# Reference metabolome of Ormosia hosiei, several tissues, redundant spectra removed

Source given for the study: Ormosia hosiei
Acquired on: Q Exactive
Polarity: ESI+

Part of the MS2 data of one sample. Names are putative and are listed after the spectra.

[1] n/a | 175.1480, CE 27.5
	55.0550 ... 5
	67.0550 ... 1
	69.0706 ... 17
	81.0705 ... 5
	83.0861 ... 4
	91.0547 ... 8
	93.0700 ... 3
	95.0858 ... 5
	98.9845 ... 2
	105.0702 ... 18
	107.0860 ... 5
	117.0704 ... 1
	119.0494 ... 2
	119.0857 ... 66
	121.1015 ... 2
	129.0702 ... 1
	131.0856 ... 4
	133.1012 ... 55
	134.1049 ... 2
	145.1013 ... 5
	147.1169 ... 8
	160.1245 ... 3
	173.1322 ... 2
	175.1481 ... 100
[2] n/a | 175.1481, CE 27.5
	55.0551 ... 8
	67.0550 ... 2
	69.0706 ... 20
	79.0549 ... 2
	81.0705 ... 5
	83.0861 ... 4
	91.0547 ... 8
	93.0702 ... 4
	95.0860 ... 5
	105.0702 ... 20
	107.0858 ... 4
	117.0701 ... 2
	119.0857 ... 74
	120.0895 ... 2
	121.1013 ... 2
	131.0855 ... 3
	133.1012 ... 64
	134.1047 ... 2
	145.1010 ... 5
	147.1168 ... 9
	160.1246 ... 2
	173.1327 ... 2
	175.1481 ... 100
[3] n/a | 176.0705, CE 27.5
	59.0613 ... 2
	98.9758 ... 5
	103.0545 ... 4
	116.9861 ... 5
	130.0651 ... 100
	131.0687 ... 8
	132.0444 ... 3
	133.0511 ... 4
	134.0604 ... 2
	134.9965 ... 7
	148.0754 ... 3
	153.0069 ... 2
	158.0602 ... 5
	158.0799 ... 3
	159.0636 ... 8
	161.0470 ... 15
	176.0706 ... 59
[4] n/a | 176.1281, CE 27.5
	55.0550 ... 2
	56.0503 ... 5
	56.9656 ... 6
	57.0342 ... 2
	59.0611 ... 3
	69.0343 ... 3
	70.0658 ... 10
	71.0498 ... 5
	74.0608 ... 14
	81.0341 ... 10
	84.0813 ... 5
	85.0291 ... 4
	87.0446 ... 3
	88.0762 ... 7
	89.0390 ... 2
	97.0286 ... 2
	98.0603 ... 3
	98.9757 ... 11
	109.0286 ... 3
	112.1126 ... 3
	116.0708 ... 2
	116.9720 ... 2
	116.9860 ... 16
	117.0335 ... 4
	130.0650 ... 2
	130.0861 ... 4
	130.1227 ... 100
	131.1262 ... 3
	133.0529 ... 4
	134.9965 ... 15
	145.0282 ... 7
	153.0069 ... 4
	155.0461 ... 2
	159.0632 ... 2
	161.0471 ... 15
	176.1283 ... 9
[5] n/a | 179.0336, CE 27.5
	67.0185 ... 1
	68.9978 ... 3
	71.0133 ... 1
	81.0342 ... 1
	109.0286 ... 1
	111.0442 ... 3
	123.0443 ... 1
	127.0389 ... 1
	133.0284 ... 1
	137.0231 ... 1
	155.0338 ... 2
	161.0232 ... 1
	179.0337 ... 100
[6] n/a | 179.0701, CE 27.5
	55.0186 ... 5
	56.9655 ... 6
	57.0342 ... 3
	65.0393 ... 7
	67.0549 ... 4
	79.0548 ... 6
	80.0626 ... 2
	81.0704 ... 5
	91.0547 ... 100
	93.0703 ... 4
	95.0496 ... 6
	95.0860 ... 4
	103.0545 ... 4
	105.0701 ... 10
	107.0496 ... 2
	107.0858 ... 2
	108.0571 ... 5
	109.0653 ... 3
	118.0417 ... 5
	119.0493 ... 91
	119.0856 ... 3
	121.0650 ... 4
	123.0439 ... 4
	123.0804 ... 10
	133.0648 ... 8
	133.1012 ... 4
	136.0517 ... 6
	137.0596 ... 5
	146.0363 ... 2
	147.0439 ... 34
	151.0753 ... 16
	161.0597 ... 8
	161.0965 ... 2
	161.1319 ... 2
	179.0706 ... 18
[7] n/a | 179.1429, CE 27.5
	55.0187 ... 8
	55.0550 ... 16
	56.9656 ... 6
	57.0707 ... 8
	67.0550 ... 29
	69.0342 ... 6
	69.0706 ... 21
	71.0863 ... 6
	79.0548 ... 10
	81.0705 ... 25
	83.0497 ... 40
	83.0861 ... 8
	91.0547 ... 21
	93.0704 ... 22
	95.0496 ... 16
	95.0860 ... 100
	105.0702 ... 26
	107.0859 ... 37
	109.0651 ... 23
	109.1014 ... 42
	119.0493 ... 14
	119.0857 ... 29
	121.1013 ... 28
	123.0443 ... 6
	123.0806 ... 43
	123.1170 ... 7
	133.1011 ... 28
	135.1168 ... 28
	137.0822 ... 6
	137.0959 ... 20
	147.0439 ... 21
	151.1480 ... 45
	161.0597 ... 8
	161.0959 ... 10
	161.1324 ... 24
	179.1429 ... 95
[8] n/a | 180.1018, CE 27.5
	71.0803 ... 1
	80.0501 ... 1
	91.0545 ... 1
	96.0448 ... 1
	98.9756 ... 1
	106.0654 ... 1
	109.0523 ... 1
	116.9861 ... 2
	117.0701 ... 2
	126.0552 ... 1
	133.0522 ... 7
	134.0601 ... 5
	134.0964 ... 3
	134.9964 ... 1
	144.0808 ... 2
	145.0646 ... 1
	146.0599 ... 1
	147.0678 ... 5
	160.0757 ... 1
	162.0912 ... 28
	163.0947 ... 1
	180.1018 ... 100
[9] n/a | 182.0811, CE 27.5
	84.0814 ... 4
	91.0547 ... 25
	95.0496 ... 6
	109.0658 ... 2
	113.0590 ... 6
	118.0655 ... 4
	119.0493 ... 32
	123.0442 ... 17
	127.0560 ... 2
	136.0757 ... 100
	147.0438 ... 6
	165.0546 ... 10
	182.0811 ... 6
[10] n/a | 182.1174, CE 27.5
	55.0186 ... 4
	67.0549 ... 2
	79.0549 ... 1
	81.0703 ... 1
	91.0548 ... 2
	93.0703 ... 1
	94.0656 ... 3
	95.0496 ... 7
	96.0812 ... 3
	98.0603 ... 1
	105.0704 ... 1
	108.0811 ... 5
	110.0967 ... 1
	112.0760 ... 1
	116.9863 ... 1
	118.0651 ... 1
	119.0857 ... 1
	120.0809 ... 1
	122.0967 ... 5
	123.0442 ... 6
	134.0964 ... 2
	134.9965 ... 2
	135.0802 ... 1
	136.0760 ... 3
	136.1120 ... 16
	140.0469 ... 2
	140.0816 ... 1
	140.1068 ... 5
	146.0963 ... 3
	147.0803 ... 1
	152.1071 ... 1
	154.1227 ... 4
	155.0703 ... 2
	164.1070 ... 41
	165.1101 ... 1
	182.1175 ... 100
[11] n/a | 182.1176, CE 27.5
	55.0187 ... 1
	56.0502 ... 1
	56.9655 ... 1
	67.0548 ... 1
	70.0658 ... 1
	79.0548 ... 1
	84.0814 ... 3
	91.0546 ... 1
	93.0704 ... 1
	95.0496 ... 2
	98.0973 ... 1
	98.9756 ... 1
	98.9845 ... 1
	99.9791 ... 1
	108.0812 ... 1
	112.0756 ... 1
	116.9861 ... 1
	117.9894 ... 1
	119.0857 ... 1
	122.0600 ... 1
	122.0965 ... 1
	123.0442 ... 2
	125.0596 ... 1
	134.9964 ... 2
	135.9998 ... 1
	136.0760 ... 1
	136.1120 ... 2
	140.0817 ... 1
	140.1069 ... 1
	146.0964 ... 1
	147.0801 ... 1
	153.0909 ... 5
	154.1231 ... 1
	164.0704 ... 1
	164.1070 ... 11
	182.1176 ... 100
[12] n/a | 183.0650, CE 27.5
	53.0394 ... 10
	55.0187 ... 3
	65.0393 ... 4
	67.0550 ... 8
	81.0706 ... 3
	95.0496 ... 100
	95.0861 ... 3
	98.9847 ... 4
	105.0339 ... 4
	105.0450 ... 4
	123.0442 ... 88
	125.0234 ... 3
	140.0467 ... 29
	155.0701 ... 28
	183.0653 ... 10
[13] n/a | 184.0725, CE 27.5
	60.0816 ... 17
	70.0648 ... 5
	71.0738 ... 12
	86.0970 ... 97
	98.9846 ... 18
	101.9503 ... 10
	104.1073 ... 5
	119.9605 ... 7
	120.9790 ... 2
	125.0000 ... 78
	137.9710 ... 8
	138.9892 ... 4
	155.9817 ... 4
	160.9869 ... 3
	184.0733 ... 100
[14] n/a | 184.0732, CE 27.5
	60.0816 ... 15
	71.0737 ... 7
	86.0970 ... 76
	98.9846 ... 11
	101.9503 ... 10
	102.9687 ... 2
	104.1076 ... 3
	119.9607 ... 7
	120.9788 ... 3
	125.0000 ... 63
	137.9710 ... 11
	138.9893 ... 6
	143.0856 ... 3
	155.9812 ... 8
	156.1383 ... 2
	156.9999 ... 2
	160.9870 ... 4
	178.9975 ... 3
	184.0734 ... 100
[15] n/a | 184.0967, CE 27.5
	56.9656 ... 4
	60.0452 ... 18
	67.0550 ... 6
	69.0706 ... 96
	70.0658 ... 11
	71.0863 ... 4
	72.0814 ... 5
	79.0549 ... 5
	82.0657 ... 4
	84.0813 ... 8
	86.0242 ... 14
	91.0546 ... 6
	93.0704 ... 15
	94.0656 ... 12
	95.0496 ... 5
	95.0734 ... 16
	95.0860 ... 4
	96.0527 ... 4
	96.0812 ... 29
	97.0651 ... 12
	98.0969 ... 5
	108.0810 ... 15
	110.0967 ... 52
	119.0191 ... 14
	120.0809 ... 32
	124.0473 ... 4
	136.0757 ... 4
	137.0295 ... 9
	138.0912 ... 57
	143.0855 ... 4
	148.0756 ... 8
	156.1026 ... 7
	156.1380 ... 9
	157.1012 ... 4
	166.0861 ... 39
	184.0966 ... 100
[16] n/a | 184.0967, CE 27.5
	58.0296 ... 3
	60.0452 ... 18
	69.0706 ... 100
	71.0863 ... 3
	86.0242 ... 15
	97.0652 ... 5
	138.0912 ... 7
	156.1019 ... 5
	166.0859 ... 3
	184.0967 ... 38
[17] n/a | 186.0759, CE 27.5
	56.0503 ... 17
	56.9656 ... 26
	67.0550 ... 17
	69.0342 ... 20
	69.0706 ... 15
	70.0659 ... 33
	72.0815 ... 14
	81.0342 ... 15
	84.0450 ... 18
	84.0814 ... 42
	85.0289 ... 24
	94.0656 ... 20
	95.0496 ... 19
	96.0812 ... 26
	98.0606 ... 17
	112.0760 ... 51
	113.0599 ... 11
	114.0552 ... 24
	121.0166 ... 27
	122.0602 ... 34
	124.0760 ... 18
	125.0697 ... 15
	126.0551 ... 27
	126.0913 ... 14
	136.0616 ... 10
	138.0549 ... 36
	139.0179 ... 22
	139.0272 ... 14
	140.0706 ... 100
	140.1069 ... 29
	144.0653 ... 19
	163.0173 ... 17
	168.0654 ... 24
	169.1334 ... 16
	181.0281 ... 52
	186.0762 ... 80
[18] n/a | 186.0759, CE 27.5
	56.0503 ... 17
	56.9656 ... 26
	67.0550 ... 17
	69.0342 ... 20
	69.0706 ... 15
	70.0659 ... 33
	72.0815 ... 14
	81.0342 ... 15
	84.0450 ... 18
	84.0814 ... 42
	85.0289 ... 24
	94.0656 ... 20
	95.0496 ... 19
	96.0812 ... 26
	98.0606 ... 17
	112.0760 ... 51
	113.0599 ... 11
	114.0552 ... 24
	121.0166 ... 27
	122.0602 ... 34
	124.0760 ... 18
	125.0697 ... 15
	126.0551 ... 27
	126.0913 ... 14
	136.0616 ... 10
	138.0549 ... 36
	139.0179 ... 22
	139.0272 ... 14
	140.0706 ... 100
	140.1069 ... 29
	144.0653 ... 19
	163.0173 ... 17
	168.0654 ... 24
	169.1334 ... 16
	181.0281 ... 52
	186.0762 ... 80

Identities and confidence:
1 (175.1480): The ion is C13H19+.
Assigned peaks: 175.1481 precursor; 147.1169 C11H15+; 145.1013 C11H13+; 133.1012 C10H13+; 131.0856 C10H11+; 119.0857 C9H11+; 107.0860 C8H11+; 105.0702 C8H9+; 95.0858 C7H11+; 91.0547 C7H7+; 83.0861 C6H11+; 81.0705 C6H9+; 69.0706 C5H9+; 55.0550 C4H7+
Ranked candidates for C13H20O [M+H-H2O]+: 2,5,5-trimethyl-1,3,6,7-tetrahydronaphthalen-2-ol, CC1(O)CC=C2C(=CCCC2(C)C)C1, p=0.12; CC1=CC2=CC(O)CC(C)(C)C2CC1 (in silico), p=0.03; something else, p=0.85
2 (175.1481): The ion is C13H19+.
Assigned peaks: 175.1481 precursor; 147.1168 C11H15+; 145.1010 C11H13+; 133.1012 C10H13+; 131.0855 C10H11+; 119.0857 C9H11+; 107.0858 C8H11+; 105.0702 C8H9+; 95.0860 C7H11+; 93.0702 C7H9+; 91.0547 C7H7+; 83.0861 C6H11+; 81.0705 C6H9+; 69.0706 C5H9+; 55.0551 C4H7+
Ranked candidates for C13H20O [M+H-H2O]+: 2,5,5-trimethyl-1,3,6,7-tetrahydronaphthalen-2-ol, CC1(O)CC=C2C(=CCCC2(C)C)C1, p=0.12; CC1=CC2=CC(O)CC(C)(C)C2CC1 (in silico), p=0.03; something else, p=0.85
3 (176.0705): Ion C10H10NO2+, likely [M+H]+ of C10H9NO2; structure open.
Assigned peaks: 176.0706 precursor; 161.0470 C9H7NO2+•; 158.0602 C10H8NO+; 130.0651 C9H8N+
Ranked candidates for C10H9NO2 [M+H]+: Indole-3-acetic acid, O=C(O)Cc1c[nH]c2ccccc12, p=0.49; something else, p=0.51
4 (176.1281): Ion C8H18NO3+, likely [M+H]+ of C8H17NO3; structure open. Class: Carboxylic acids and derivatives.
Assigned peaks: 176.1283 precursor; 130.1227 C7H16NO+; 88.0762 C4H10NO+; 85.0291 C4H5O2+; 84.0813 C5H10N+; 81.0341 C5H5O+; 74.0608 C3H8NO+; 71.0498 C4H7O+; 70.0658 C4H8N+; 56.0503 C3H6N+
Ranked candidates for C8H17NO3 [M+H]+: 2-(2-hydroxyethylamino)-4-methylpentanoic acid, CC(C)CC(NCCO)C(=O)O, p=0.06; 2-[butyl(2-hydroxyethyl)amino]acetic acid, CCCCN(CCO)CC(=O)O, p=0.04; something else, p=0.90
5 (179.0336): Ion C9H7O4+, likely [M+H]+ of C9H6O4; structure open.
Assigned peaks: 179.0337 precursor; 161.0232 C9H5O3+; 137.0231 C7H5O3+; 133.0284 C8H5O2+; 123.0443 C7H7O2+; 109.0286 C6H5O2+; 81.0342 C5H5O+; 71.0133 C3H3O2+; 68.9978 C3HO2+; 67.0185 C4H3O+
Ranked candidates for C9H6O4 [M+H]+: 5,7-Dihydroxychromone, O=c1ccoc2cc(O)cc(O)c12, p=0.20; 6,8-dihydroxychromen-4-one, O=c1ccoc2c(O)cc(O)cc12, p=0.03; something else, p=0.77
6 (179.0701): The ion is C10H11O3+.
Assigned peaks: 179.0706 precursor; 161.0597 C10H9O2+; 151.0753 C9H11O2+; 147.0439 C9H7O2+; 137.0596 C8H9O2+; 133.0648 C9H9O+; 123.0804 C8H11O+; 123.0439 C7H7O2+; 119.0493 C8H7O+; 105.0701 C8H9+; 95.0496 C6H7O+; 93.0703 C7H9+; 91.0547 C7H7+; 81.0704 C6H9+; 79.0548 C6H7+; 67.0549 C5H7+; 65.0393 C5H5+; 55.0186 C3H3O+
7 (179.1429): The ion is C12H19O+.
Assigned peaks: 179.1429 precursor; 161.1324 C12H17+; 151.1480 C11H19+; 137.0959 C9H13O+; 135.1168 C10H15+; 133.1011 C10H13+; 123.1170 C9H15+; 123.0806 C8H11O+; 121.1013 C9H13+; 119.0857 C9H11+; 109.1014 C8H13+; 109.0651 C7H9O+; 107.0859 C8H11+; 105.0702 C8H9+; 95.0860 C7H11+; 95.0496 C6H7O+; 93.0704 C7H9+; 91.0547 C7H7+; 83.0861 C6H11+; 83.0497 C5H7O+; 81.0705 C6H9+; 79.0548 C6H7+; 71.0863 C5H11+; 69.0706 C5H9+; 69.0342 C4H5O+; 67.0550 C5H7+; 57.0707 C4H9+; 55.0550 C4H7+; 55.0187 C3H3O+
8 (180.1018): Ion C10H14NO2+, likely [M+H]+ of C10H13NO2; structure open.
Assigned peaks: 180.1018 precursor; 162.0912 C10H12NO+; 147.0678 C9H9NO+•; 144.0808 C10H10N+; 134.0964 C9H12N+; 134.0601 C8H8NO+; 133.0522 C8H7NO+•; 126.0552 C6H8NO2+; 117.0701 C9H9+; 80.0501 C5H6N+
9 (182.0811): [M+H]+ of Tyrosine (C9H11NO3); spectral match. NC(Cc1ccc(O)cc1)C(=O)O. (Organic acids and derivatives / Carboxylic acids and derivatives).
Assigned peaks: 182.0811 precursor; 165.0546 C9H9O3+; 147.0438 C9H7O2+; 136.0757 C8H10NO+; 123.0442 C7H7O2+; 119.0493 C8H7O+; 118.0655 C8H8N+; 109.0658 C7H9O+; 95.0496 C6H7O+; 91.0547 C7H7+
10 (182.1174): Ion C10H16NO2+, likely [M+H]+ of C10H15NO2; structure open.
Assigned peaks: 182.1175 precursor; 164.1070 C10H14NO+; 154.1227 C9H16NO+; 146.0963 C10H12N+; 140.1068 C8H14NO+; 136.1120 C9H14N+; 136.0760 C8H10NO+; 134.0964 C9H12N+; 123.0442 C7H7O2+; 122.0967 C8H12N+; 108.0811 C7H10N+; 96.0812 C6H10N+; 95.0496 C6H7O+; 94.0656 C6H8N+; 91.0548 C7H7+; 67.0549 C5H7+; 55.0186 C3H3O+
11 (182.1176): Ion C10H16NO2+, likely [M+H]+ of C10H15NO2; structure open.
Assigned peaks: 182.1176 precursor; 164.1070 C10H14NO+; 154.1231 C9H16NO+; 153.0909 C9H13O2+; 147.0801 C10H11O+; 146.0964 C10H12N+; 140.1069 C8H14NO+; 136.1120 C9H14N+; 136.0760 C8H10NO+; 125.0596 C7H9O2+; 123.0442 C7H7O2+; 122.0965 C8H12N+; 122.0600 C7H8NO+; 119.0857 C9H11+; 112.0756 C6H10NO+; 108.0812 C7H10N+; 98.0973 C6H12N+; 95.0496 C6H7O+; 93.0704 C7H9+; 91.0546 C7H7+; 84.0814 C5H10N+; 79.0548 C6H7+; 70.0658 C4H8N+; 67.0548 C5H7+; 56.0502 C3H6N+; 55.0187 C3H3O+
12 (183.0650): Neutral formula C9H10O4 ([M+H]+); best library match Syringaldehyde, SMILES COc1cc(C=O)cc(OC)c1O. Class: Benzenoids / Phenols.
Assigned peaks: 183.0653 precursor; 155.0701 C8H11O3+; 140.0467 C7H8O3+•; 125.0234 C6H5O3+; 123.0442 C7H7O2+; 95.0496 C6H7O+; 67.0550 C5H7+; 65.0393 C5H5+; 55.0187 C3H3O+; 53.0394 C4H5+
13 (184.0725): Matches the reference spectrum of Phosphocholine. Formula C5H15NO4P, ion [M]+, structure C[N+](C)(C)CCOP(=O)(O)O. (Organic nitrogen compounds > Organonitrogen compounds).
Assigned peaks: 184.0733 precursor; 125.0000 C2H6O4P+; 104.1073 C5H14NO+ choline; 98.9846 H4O4P+; 86.0970 C5H12N+; 60.0816 C3H10N+ protonated trimethylamine
14 (184.0732): Phosphocholine, C[N+](C)(C)CCOP(=O)([O-])O; C5H15NO4P, [M]+. No standard was run.
Assigned peaks: 184.0734 precursor; 125.0000 C2H6O4P+; 104.1076 C5H14NO+ choline; 98.9846 H4O4P+; 86.0970 C5H12N+; 60.0816 C3H10N+ protonated trimethylamine
Ranked candidates for C5H14NO4P [M]+: Phosphocholine, C[N+](C)(C)CCOP(=O)([O-])O, p=0.93; something else, p=0.07
15 (184.0967): The ion is C9H14NO3+.
Assigned peaks: 184.0966 precursor; 166.0861 C9H12NO2+; 156.1026 C8H14NO2+; 148.0756 C9H10NO+; 138.0912 C8H12NO+; 136.0757 C8H10NO+; 120.0809 C8H10N+; 110.0967 C7H12N+; 108.0810 C7H10N+; 98.0969 C6H12N+; 97.0651 C6H9O+; 96.0812 C6H10N+; 95.0860 C7H11+; 95.0496 C6H7O+; 94.0656 C6H8N+; 93.0704 C7H9+; 91.0546 C7H7+; 86.0242 C3H4NO2+; 84.0813 C5H10N+; 82.0657 C5H8N+; 79.0549 C6H7+; 72.0814 C4H10N+; 70.0658 C4H8N+; 69.0706 C5H9+; 67.0550 C5H7+; 60.0452 C2H6NO+
16 (184.0967): The ion is C9H14NO3+.
Assigned peaks: 184.0967 precursor; 156.1019 C8H14NO2+; 138.0912 C8H12NO+; 97.0652 C6H9O+; 86.0242 C3H4NO2+; 69.0706 C5H9+; 60.0452 C2H6NO+
17 (186.0759): The ion is C8H12NO4+.
Assigned peaks: 186.0762 precursor; 168.0654 C8H10NO3+; 144.0653 C6H10NO3+; 140.0706 C7H10NO2+; 139.0272 C6H5NO3+•; 138.0549 C7H8NO2+; 126.0551 C6H8NO2+; 124.0760 C7H10NO+; 122.0602 C7H8NO+; 114.0552 C5H8NO2+; 113.0599 C6H9O2+; 112.0760 C6H10NO+; 98.0606 C5H8NO+; 96.0812 C6H10N+; 95.0496 C6H7O+; 94.0656 C6H8N+; 85.0289 C4H5O2+; 84.0814 C5H10N+; 84.0450 C4H6NO+; 81.0342 C5H5O+; 72.0815 C4H10N+; 70.0659 C4H8N+; 69.0706 C5H9+; 69.0342 C4H5O+; 67.0550 C5H7+; 56.0503 C3H6N+
18 (186.0759): The ion is C8H12NO4+.
Assigned peaks: 186.0762 precursor; 168.0654 C8H10NO3+; 144.0653 C6H10NO3+; 140.0706 C7H10NO2+; 139.0272 C6H5NO3+•; 138.0549 C7H8NO2+; 126.0551 C6H8NO2+; 124.0760 C7H10NO+; 122.0602 C7H8NO+; 114.0552 C5H8NO2+; 113.0599 C6H9O2+; 112.0760 C6H10NO+; 98.0606 C5H8NO+; 96.0812 C6H10N+; 95.0496 C6H7O+; 94.0656 C6H8N+; 85.0289 C4H5O2+; 84.0814 C5H10N+; 84.0450 C4H6NO+; 81.0342 C5H5O+; 72.0815 C4H10N+; 70.0659 C4H8N+; 69.0706 C5H9+; 69.0342 C4H5O+; 67.0550 C5H7+; 56.0503 C3H6N+
